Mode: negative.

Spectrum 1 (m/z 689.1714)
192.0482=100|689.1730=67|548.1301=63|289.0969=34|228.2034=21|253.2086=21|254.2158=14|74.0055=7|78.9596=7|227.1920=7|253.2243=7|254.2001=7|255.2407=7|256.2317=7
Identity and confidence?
The ion is C32H34N4NaO8S2-. Another ion of the same compound would help confirm this. Confidence 0.95. Retention 2.1 min.
Annotated peaks: 689.1730 precursor; 74.0055 C2H4NS-

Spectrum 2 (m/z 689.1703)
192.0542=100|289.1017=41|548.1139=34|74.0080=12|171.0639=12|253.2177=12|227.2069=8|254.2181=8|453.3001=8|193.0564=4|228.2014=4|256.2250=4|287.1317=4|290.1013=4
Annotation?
The ion is C32H34N4NaO8S2-. Another ion of the same compound would help confirm this. Confidence 0.96. Retention 2.2 min.
Annotated peaks: 192.0542 C10H7N3Na-; 74.0080 C2H4NS-

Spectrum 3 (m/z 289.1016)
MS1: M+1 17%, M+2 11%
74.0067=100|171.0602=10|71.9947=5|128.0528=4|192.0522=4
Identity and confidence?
Ion C15H17N2O2S-, likely [M-H]- of C15H18N2O2S; structure open. Confidence 0.98. Retention 2.2 min.
Annotated peaks: 171.0602 C7H11N2OS- loss of C8H6O; 74.0067 C2H4NS-
Candidates for C15H18N2O2S [M-H]-, with the chance of each: CC1(C)CN2C(=O)C(NC(=O)Cc3ccccc3)C2S1 (in silico), p=20%; something else, p=80%

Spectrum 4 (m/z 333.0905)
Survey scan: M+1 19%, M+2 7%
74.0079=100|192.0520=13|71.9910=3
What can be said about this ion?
[M-H]-, C16H18N2O4S, CC1(C)SC2C(N=C(O)Cc3ccccc3)C(=O)N2C1C(=O)O, Penicillin G [level 2]. Belongs to Organic acids and derivatives > Carboxylic acids and derivatives. Retention 2.2 min.
Annotated peaks: 74.0079 C2H4NS-; 71.9910 C2H2NS-

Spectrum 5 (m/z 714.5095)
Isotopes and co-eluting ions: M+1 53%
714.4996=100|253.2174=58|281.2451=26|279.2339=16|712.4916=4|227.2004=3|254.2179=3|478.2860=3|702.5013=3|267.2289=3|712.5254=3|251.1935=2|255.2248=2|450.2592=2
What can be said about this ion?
phosphatidylethanolamine; PE 16:1_18:1; C39H74NO8P; [M-H]-. Retention 2.4 min.
Annotated peaks: 714.4996 precursor; 279.2339 C18H31O2-; 253.2174 C16H29O2-; 227.2004 C14H27O2-

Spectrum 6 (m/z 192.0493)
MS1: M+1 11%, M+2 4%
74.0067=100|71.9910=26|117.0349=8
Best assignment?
Ion C10H10NOS-, likely [M-H]- of C10H11NOS; structure open. Likely class: Benzene and substituted derivatives. Confidence 0.97. Retention 2.5 min.
Annotated peaks: 117.0349 C8H5O- loss of C2H5NS; 74.0067 C2H4NS- loss of C8H6O; 71.9910 C2H2NS- loss of C8H8O
Candidates for C10H11NOS [M-H]-, with the chance of each: N-ethanethioyl-2-phenylacetamide, CC(=S)NC(=O)Cc1ccccc1, p=20%; O=C(Cc1ccccc1)NC=CS (in silico), p=10%; something else, p=70%

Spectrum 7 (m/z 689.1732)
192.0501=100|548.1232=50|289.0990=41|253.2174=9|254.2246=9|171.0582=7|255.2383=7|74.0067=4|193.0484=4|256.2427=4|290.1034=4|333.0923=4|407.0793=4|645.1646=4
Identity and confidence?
The ion is C32H34N4NaO8S2-. Another ion of the same compound would help confirm this. Confidence 0.96. Retention 2.5 min.
Annotated peaks: 74.0067 C2H4NS-

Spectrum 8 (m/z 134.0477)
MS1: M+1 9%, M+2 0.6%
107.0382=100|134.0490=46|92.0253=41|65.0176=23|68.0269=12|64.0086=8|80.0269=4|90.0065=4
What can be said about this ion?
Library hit: Adenine; C5H5N5; [M-H]-; Nc1ncnc2[nH]cnc12. Compound class: Organoheterocyclic compounds / Imidazopyrimidines. Retention 2.6 min.
Annotated peaks: 92.0253 C4H2N3- loss of CH2N2

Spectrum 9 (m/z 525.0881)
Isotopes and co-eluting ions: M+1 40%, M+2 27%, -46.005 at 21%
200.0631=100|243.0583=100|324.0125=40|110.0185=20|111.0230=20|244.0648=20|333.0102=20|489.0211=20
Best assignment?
Unknown. Retention 2.6 min.

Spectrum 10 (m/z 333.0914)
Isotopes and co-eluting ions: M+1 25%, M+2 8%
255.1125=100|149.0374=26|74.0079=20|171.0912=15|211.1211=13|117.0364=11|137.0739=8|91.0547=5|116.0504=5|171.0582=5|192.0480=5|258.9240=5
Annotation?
Ion C16H17N2O4S-, likely [M-H]- of C16H18N2O4S; structure open. Confidence 0.95. Retention 2.8 min.
Annotated peaks: 255.1125 C15H15N2O2- loss of CH2O2S; 192.0480 C10H10NOS- loss of C6H7NO3; 171.0912 C11H11N2- loss of C5H6O4S; 171.0582 C7H11N2OS- loss of C9H6O3; 149.0374 C4H9N2O2S- loss of C12H8O2; 117.0364 C5H9OS-; 116.0504 C8H6N-; 91.0547 C7H7-; 74.0079 C2H4NS-
Candidates for C16H18N2O4S [M-H]-, with the chance of each: benzylpenicillenic acid, CC(C)(S)C(NC=C1N=C(Cc2ccccc2)OC1=O)C(=O)O, p=35%; Penicillin G, CC1(C)SC2C(NC(=O)Cc3ccccc3)C(=O)N2C1C(=O)O, p=19%; benzylpenillic acid, CC1(C)SC2C(C(=O)O)N=C(Cc3ccccc3)N2C1C(=O)O, p=6%; CC1(C)SC(C2N=C(Cc3ccccc3)OC2=O)NC1C(=O)O, p=4%; something else, p=36%

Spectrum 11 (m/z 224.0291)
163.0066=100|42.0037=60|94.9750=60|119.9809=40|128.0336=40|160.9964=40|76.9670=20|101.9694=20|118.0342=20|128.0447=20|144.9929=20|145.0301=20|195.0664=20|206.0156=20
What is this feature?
Not annotated. Retention 2.8 min.

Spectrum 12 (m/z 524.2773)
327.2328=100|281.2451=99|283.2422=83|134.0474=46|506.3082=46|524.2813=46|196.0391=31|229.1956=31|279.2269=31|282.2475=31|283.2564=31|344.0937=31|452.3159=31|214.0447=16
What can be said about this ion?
Fragments are those of a lysophosphatidylethanolamine. Mass fits LPE 22:6, C27H44NO7P, as [M-H]-. Retention 2.9 min.
Annotated peaks: 524.2813 precursor; 344.0937 C14H19NO7P- loss of C13H24; 283.2422 C21H31-; 229.1956 C17H25-; 134.0474 C4H8NO4-

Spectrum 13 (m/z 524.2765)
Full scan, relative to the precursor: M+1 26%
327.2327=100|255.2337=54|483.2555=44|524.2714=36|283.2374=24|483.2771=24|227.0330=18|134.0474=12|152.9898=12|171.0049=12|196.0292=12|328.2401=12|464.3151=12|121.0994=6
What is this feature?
Lipid: LPE 22:6 (C27H44NO7P, [M-H]-). Retention 2.9 min.
Annotated peaks: 524.2714 precursor; 483.2555 C25H40O7P- loss of C2H3N; 255.2337 C16H31O2-; 171.0049 C3H8O6P-; 134.0474 C4H8NO4-

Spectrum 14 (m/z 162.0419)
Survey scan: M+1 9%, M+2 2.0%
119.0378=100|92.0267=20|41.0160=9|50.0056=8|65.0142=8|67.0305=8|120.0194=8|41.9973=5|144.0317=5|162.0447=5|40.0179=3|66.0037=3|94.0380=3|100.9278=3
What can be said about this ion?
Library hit: Pterin; C6H5N5O; [M-H]-; N=c1nc(O)c2nccnc2[nH]1. (Organoheterocyclic compounds > Pteridines and derivatives). Retention 2.9 min.
Annotated peaks: 119.0378 C5H3N4- loss of HNCO; 67.0305 C3H3N2- loss of C3HN3O; 65.0142 C3HN2- loss of C3H3N3O

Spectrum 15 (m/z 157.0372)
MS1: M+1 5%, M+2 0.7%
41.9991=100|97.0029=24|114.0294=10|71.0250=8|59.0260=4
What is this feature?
Neutral formula C4H6N4O3 ([M-H]-); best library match Allantoin, SMILES N1C(=O)NC(NC(N)=O)C1=O. Compound class: Azoles. Retention 2.9 min.
Annotated peaks: 114.0294 C3H4N3O2- loss of HNCO; 97.0029 C3HN2O2- loss of CH4N2O; 71.0250 C2H3N2O- loss of C2H2N2O2; 41.9991 CNO- cyanate

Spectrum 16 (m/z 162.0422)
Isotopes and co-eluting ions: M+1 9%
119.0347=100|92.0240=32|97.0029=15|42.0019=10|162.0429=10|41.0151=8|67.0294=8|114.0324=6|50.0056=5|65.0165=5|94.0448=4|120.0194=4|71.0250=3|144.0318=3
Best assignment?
[M-H]- of Pterin (C6H5N5O); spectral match. c12nccnc1c(O)nc(=N)[nH]2. Class: Organoheterocyclic compounds / Pteridines and derivatives. Retention 2.9 min.
Annotated peaks: 162.0429 precursor; 119.0347 C5H3N4- loss of HNCO; 92.0240 C4H2N3- loss of C2H2N2O; 67.0294 C3H3N2- loss of C3HN3O

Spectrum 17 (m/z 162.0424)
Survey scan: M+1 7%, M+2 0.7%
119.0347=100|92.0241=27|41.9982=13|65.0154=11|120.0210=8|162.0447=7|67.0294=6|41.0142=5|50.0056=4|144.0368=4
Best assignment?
[M-H]-, C6H5N5O, N=c1nc(O)c2nccnc2[nH]1, Pterin [level 2]. Belongs to Pteridines and derivatives. Retention 3.0 min.
Annotated peaks: 119.0347 C5H3N4- loss of HNCO; 92.0241 C4H2N3- loss of C2H2N2O; 67.0294 C3H3N2- loss of C3HN3O; 41.9982 CNO- loss of C5H4N4

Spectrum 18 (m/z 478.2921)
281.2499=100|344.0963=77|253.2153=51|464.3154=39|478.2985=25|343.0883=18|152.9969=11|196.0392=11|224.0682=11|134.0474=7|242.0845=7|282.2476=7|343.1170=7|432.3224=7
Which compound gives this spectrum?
Fragments are those of a lysophosphatidylethanolamine. Mass fits LPE 18:1, C23H46NO7P, as [M-H]-. Retention 3.0 min.
Annotated peaks: 478.2985 precursor; 281.2499 C18H33O2- loss of C5H12NO5P; 253.2153 C16H29O2-; 224.0682 C7H15NO5P-; 152.9969 C3H6O5P-; 134.0474 C4H8NO4-

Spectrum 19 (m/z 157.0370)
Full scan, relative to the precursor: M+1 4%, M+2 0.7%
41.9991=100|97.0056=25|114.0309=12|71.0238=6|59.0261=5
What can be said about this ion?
Allantoin, C4H6N4O3, [M-H]-, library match (level 2). SMILES NC(=O)NC1NC(=O)NC1=O. Class: Azoles. Retention 3.0 min.
Annotated peaks: 114.0309 C3H4N3O2- loss of HNCO; 97.0056 C3HN2O2- loss of CH4N2O; 71.0238 C2H3N2O- loss of C2H2N2O2; 41.9991 CNO- cyanate

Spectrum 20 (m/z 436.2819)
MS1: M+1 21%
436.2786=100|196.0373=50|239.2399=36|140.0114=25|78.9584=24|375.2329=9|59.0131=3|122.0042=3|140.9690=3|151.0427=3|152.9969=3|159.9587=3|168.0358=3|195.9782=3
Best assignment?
The ion is C21H43NO6P-. Likely class: Glycerophospholipids. Confidence 1.00. Retention 3.0 min.
Annotated peaks: 436.2786 precursor; 375.2329 C19H36O5P- loss of C2H7NO; 239.2399 C16H31O- loss of C5H12NO5P; 196.0373 C5H11NO5P-; 152.9969 C3H6O5P-; 140.0114 C2H7NO4P-; 78.9584 O3P-; 59.0131 C2H3O2-

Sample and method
Source: Homo sapiens
Acquired on: ABI Sciex 6600 TripleTOF
Sample: genotype: circLARP2 knockout; material: Cultured cells; strain: PLC/PRF/5 (PLC) hepatocellular carcinoma cell line; chromatography: HILIC; ACQUITY UPLC BEH Amide (100 x 2.1mm,1.7um)
Dataset: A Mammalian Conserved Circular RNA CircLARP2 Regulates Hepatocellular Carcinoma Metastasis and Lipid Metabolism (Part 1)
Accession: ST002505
